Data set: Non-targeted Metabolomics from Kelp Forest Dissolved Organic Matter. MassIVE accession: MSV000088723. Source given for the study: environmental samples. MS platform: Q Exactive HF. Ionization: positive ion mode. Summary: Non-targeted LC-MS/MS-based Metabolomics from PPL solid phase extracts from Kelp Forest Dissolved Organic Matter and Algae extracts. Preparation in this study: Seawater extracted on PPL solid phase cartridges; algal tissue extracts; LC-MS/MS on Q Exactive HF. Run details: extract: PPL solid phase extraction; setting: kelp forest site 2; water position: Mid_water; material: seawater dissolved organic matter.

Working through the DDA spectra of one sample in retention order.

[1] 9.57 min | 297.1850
major:
297.1845 [C20H25O2+ (precursor)]; 269.1898 [C19H25O+]; 209.1326 [C16H17+]; 195.1170 [C15H15+]; 169.1017 [C13H13+]
moderate:
237.1637 [C18H21+]; 237.1276 [C17H17O+]; 223.1479 [C17H19+]; 197.1325 [C15H17+]; 183.1165 [C14H15+]; 155.0856 [C12H11+]; 135.0805 [C9H11O+]; 95.0858 [C7H11+]; 81.0703 [C6H9+]
Call: The ion is C20H25O2+.

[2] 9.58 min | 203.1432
major:
203.1431 [C14H19O+ (precursor)]; 159.1169 [C12H15+]; 157.1013 [C12H13+]; 119.0858 [C9H11+]; 69.0705 [C5H9+]
moderate:
185.1326 [C14H17+]; 170.1090 [C13H14+•]; 161.0962 [C11H13O+]; 145.1013 [C11H13+]; 143.0856 [C11H11+]; 133.1014 [C10H13+]; 105.0703 [C8H9+]; 97.0653 [C6H9O+]; 95.0497 [C6H7O+]
Call: The ion is C14H19O+.

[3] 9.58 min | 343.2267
major:
297.2212 [C21H29O+]; 225.1638 [C17H21+]; 177.1275 [C12H17O+]; 169.1013 [C13H13+]
moderate:
325.2172 [C22H29O2+]; 279.2102; 241.1589 [C17H21O+]; 223.1479 [C17H19+]; 201.1271 [C14H17O+]; 183.1169 [C14H15+]; 155.0856 [C12H11+]; 143.0858 [C11H11+]; 95.0860 [C7H11+]; 69.0706 [C5H9+]
Call: The ion is C22H31O3+.

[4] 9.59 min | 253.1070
major:
57.0706 [C4H9+]
moderate:
211.1121; 197.1176 [C11H17O3+]; 193.1016; 179.1069 [C11H15O2+]; 169.1011; 147.1173 [C11H15+]; 147.0799 [C10H11O+]; 141.0548 [C7H9O3+]; 133.1013 [C10H13+]; 109.1013 [C8H13+]; 95.0857 [C7H11+]; 81.0704 [C6H9+]; 69.0704 [C5H9+]
Call: The ion is C13H17O5+.

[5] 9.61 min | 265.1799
major:
265.1834 [C16H25O3+ (precursor)]; 191.1066 [C12H15O2+]; 145.1015 [C11H13+]; 141.0909 [C8H13O2+]; 123.0806 [C8H11O+]; 107.0860 [C8H11+]; 95.0861 [C7H11+]; 81.0703 [C6H9+]; 57.0706 [C4H9+]
moderate:
233.1529; 163.1116 [C11H15O+]; 121.1012 [C9H13+]; 99.0806 [C6H11O+]; 93.0703 [C7H9+]
Call: The ion is C16H25O3+.
